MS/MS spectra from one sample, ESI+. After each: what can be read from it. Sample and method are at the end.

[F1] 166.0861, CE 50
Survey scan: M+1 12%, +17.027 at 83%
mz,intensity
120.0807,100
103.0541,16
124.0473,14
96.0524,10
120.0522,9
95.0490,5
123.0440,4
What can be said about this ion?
C9H11NO2, [M+H]+: Phenylalanine or an isomer (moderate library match). NC(Cc1ccccc1)C(=O)O. Class: Organic acids and derivatives > Carboxylic acids and derivatives. Retention 7.5 min.
Peak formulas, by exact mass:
  103.0541 C8H7+
  120.0807 C8H10N+

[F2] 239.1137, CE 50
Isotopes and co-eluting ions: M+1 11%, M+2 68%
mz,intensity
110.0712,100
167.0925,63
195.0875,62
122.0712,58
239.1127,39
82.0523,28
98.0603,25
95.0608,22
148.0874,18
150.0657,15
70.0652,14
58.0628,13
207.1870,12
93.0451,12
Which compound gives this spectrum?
Composition C10H15N4O3+; not identified further. Likely class: Carboxylic acids and derivatives. May be an in-source fragment. Retention 7.5 min.
Peak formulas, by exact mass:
  70.0652 C4H8N+
  93.0451 C5H5N2+
  95.0608 C5H7N2+
  98.0603 C5H8NO+
  110.0712 C5H8N3+
  122.0712 C6H8N3+
  148.0874 C8H10N3+
  150.0657 C7H8N3O+
  167.0925 C7H11N4O+
  195.0875 C8H11N4O2+
  239.1127 C10H15N4O3+ (precursor)

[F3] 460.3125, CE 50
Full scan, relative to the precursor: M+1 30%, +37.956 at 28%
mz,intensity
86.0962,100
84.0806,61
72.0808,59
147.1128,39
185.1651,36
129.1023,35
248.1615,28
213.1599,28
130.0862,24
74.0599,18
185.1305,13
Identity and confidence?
Composition C21H42N5O6+; not identified further. Likely class: Polypeptides. Retention 7.5 min.
Peak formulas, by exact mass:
  72.0808 C4H10N+
  74.0599 C3H8NO+
  84.0806 C5H10N+
  86.0962 C5H12N+
  129.1023 C6H13N2O+
  130.0862 C6H12NO2+
  147.1128 C6H15N2O2+
  185.1651 C10H21N2O+
  213.1599 C11H21N2O2+

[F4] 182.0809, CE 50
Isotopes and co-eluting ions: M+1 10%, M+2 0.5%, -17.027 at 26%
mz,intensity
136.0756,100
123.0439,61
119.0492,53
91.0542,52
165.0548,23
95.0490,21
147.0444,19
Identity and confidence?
Neutral formula C9H11NO3 ([M+H]+); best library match Tyrosine, SMILES NC(Cc1ccc(O)cc1)C(=O)O. (Organic acids and derivatives / Carboxylic acids and derivatives). Retention 7.5 min.
Peak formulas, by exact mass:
  91.0542 C7H7+
  95.0490 C6H7O+
  119.0492 C8H7O+
  123.0439 C7H7O2+
  136.0756 C8H10NO+
  147.0444 C9H7O2+
  165.0548 C9H9O3+

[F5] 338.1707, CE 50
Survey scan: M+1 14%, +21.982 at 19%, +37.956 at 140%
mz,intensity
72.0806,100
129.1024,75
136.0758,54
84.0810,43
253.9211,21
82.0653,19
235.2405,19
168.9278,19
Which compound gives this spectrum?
Ion C16H24N3O5+, likely [M+H]+ of C16H23N3O5; structure open. Retention 7.5 min.
Peak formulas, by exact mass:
  72.0806 C4H10N+
  82.0653 C5H8N+
  84.0810 C5H10N+
  129.1024 C6H13N2O+
  136.0758 C8H10NO+

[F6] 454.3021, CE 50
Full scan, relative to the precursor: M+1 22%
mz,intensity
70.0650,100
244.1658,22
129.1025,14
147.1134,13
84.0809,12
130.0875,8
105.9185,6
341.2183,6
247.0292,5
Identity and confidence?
Ion C22H40N5O5+, likely [M+H]+ of C22H39N5O5; structure open. Likely class: Polypeptides. Retention 7.5 min.
Possible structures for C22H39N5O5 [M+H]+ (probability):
  CCC(C)C(N)C(=O)N1CCCC1C(=O)N1CCCC1C(=O)NC(CCCCN)C(=O)O (in silico) (20%)
  other (80%)
Peak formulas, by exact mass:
  70.0650 C4H8N+
  84.0809 C5H10N+
  129.1025 C6H13N2O+
  147.1134 C6H15N2O2+
  244.1658 C11H22N3O3+
  341.2183 C16H29N4O4+

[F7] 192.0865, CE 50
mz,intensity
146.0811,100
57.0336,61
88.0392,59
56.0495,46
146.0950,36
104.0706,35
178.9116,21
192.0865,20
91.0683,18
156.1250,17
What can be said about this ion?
Ion C7H14NO5+, likely [M+H]+ of C7H13NO5; structure open. Likely class: Carboxylic acids and derivatives. Retention 7.5 min.
Possible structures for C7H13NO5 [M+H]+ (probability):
  CC1(C(=O)O)NC(CO)(CO)CO1 (34%)
  other (66%)
Peak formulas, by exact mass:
  56.0495 C3H6N+
  57.0336 C3H5O+
  88.0392 C3H6NO2+
  104.0706 C4H10NO2+
  146.0811 C6H12NO3+
  192.0865 C7H14NO5+ (precursor)

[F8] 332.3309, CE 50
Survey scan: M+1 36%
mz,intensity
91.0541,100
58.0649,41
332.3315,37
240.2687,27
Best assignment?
Composition C23H42N+; not identified further. Likely class: Benzene and substituted derivatives. Retention 7.5 min.
Peak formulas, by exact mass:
  58.0649 C3H8N+
  91.0541 C7H7+
  240.2687 C16H34N+
  332.3315 C23H42N+ (precursor)

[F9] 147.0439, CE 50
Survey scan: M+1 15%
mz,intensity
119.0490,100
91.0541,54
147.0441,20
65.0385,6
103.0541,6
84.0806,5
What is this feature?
Composition C9H7O2+; not identified further. May be an in-source fragment. Retention 7.5 min.
Peak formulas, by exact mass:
  65.0385 C5H5+
  91.0541 C7H7+
  103.0541 C8H7+
  119.0490 C8H7O+
  147.0441 C9H7O2+ (precursor)

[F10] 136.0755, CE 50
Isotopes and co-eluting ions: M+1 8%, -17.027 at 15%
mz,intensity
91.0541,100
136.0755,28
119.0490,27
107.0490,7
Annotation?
Composition C8H10NO+; not identified further. May be an in-source fragment. Retention 7.5 min.
Peak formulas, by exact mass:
  91.0541 C7H7+
  107.0490 C7H7O+
  119.0490 C8H7O+
  136.0755 C8H10NO+ (precursor)

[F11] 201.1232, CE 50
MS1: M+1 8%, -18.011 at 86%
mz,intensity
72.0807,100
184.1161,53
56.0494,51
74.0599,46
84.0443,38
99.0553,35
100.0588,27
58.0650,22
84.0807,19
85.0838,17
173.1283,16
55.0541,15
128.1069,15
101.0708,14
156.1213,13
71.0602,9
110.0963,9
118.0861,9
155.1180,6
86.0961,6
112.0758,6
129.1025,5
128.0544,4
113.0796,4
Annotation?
Composition C9H17N2O3+; not identified further. Retention 7.5 min.
Possible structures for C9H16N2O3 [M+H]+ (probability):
  3-[(1R)-1-hydroxyethyl]-6-propan-2-ylpiperazine-2,5-dione, CC(C)C1NC(=O)C(C(C)O)NC1=O (15%)
  other (85%)
Peak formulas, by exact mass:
  55.0541 C4H7+
  56.0494 C3H6N+
  58.0650 C3H8N+
  71.0602 C3H7N2+
  72.0807 C4H10N+
  74.0599 C3H8NO+
  84.0443 C4H6NO+
  84.0807 C5H10N+
  86.0961 C5H12N+
  99.0553 C4H7N2O+
  101.0708 C4H9N2O+
  110.0963 C7H12N+
  112.0758 C6H10NO+
  118.0861 C5H12NO2+
  128.1069 C7H14NO+
  129.1025 C6H13N2O+
  155.1180 C8H15N2O+
  173.1283 C8H17N2O2+

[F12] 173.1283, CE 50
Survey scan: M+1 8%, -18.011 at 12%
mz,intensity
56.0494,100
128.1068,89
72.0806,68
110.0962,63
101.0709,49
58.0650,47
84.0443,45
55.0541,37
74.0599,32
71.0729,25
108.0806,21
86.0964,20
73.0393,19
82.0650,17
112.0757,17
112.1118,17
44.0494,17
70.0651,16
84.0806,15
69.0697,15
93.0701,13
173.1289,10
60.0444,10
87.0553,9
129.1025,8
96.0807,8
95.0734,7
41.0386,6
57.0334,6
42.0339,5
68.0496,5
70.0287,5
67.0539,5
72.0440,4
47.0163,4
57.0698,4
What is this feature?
Composition C8H17N2O2+; not identified further. Retention 7.5 min.
Peak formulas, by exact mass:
  41.0386 C3H5+
  42.0339 C2H4N+
  44.0494 C2H6N+
  55.0541 C4H7+
  56.0494 C3H6N+
  57.0334 C3H5O+
  57.0698 C4H9+
  58.0650 C3H8N+
  60.0444 C2H6NO+
  67.0539 C5H7+
  68.0496 C4H6N+
  69.0697 C5H9+
  70.0287 C3H4NO+
  70.0651 C4H8N+
  72.0440 C3H6NO+
  72.0806 C4H10N+
  73.0393 C2H5N2O+
  74.0599 C3H8NO+
  82.0650 C5H8N+
  84.0443 C4H6NO+
  84.0806 C5H10N+
  86.0964 C5H12N+
  87.0553 C3H7N2O+
  93.0701 C7H9+
  96.0807 C6H10N+
  101.0709 C4H9N2O+
  108.0806 C7H10N+
  110.0962 C7H12N+
  112.0757 C6H10NO+
  112.1118 C7H14N+
  128.1068 C7H14NO+
  129.1025 C6H13N2O+
  173.1289 C8H17N2O2+ (precursor)

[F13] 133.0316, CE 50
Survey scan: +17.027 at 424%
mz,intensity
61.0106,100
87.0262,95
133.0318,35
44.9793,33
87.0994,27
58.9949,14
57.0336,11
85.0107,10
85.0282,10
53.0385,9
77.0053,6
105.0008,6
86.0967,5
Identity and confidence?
Composition C5H9O2S+; not identified further. Retention 7.5 min.
Peak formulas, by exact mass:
  44.9793 CHS+
  53.0385 C4H5+
  57.0336 C3H5O+
  58.9949 C2H3S+
  61.0106 C2H5S+
  77.0053 C2H5OS+
  85.0107 C4H5S+
  85.0282 C4H5O2+
  87.0262 C4H7S+
  105.0008 C3H5O2S+
  133.0318 C5H9O2S+ (precursor)

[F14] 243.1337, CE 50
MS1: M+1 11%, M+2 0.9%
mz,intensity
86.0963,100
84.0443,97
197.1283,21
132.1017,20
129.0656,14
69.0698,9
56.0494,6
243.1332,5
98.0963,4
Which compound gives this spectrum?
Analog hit: Pyroglutamylvaline | CC(C)C(NC(=O)C1CCC(=O)N1)C(=O)O | [M+H]+ | delta +14.0157 | +CH2. (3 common, 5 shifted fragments) Formula C11H18N2O4, [M+H]+. Probably one more CH2 (methylated form or homolog); the site is not known. The formula is firmer than the structure. Retention 7.5 min.
Peak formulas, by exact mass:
  56.0494 C3H6N+
  69.0698 C5H9+
  84.0443 C4H6NO+
  86.0963 C5H12N+
  129.0656 C5H9N2O2+
  132.1017 C6H14NO2+
  197.1283 C10H17N2O2+
  243.1332 C11H19N2O4+ (precursor)

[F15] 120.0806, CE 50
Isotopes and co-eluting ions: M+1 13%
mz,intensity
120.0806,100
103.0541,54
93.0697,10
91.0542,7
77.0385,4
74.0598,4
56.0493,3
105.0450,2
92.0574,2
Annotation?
Composition C8H10N+; not identified further. May be an in-source fragment. Retention 7.5 min.
Peak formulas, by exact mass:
  56.0493 C3H6N+
  77.0385 C6H5+
  91.0542 C7H7+
  93.0697 C7H9+
  103.0541 C8H7+
  120.0806 C8H10N+ (precursor)

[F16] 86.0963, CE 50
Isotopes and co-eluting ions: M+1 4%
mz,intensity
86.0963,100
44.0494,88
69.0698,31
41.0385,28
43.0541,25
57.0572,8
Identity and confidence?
Composition C5H12N+; not identified further. Retention 7.5 min.
Peak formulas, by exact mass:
  41.0385 C3H5+
  43.0541 C3H7+
  44.0494 C2H6N+
  69.0698 C5H9+
  86.0963 C5H12N+ (precursor)

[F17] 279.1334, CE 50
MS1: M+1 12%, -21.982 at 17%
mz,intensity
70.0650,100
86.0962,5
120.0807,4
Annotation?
Best ion formula, uncertain: C14H19N2O4+. Likely class: Carboxylic acids and derivatives. Retention 7.5 min.
Possible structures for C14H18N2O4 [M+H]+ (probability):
  prolyltyrosine, O=C(O)C(Cc1ccc(O)cc1)NC(=O)C1CCCN1 (44%)
  other (56%)
Peak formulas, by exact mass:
  70.0650 C4H8N+
  86.0962 C5H12N+
  120.0807 C8H10N+

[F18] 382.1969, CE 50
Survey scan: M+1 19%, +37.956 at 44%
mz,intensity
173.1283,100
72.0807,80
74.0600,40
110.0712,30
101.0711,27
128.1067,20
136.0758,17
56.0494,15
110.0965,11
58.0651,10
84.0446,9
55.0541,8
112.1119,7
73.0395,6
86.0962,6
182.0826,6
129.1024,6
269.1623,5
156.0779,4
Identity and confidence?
Ion C18H28N3O6+, likely [M+H]+ of C18H27N3O6; structure open. Likely class: Polypeptides. Retention 7.5 min.
Possible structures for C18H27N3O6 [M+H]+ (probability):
  Thr-Val-Tyr, CC(C)C(NC(=O)C(N)C(C)O)C(=O)NC(Cc1ccc(O)cc1)C(=O)O (50%)
  Val-Thr-Tyr, CC(C)C(N)C(=O)NC(C(=O)NC(Cc1ccc(O)cc1)C(=O)O)C(C)O (4%)
  other (46%)
Peak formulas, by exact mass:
  55.0541 C4H7+
  56.0494 C3H6N+
  58.0651 C3H8N+
  72.0807 C4H10N+
  73.0395 C2H5N2O+
  74.0600 C3H8NO+
  84.0446 C4H6NO+
  86.0962 C5H12N+
  101.0711 C4H9N2O+
  110.0712 C5H8N3+
  110.0965 C7H12N+
  112.1119 C7H14N+
  128.1067 C7H14NO+
  129.1024 C6H13N2O+
  136.0758 C8H10NO+
  173.1283 C8H17N2O2+

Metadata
Species: Escherichia coli
MS platform: Thermo Orbitrap Exploris 240
Dose: 4x MIC
Time: 0 h
Strain: clinical isolate
Material: culture supernatant
Dataset: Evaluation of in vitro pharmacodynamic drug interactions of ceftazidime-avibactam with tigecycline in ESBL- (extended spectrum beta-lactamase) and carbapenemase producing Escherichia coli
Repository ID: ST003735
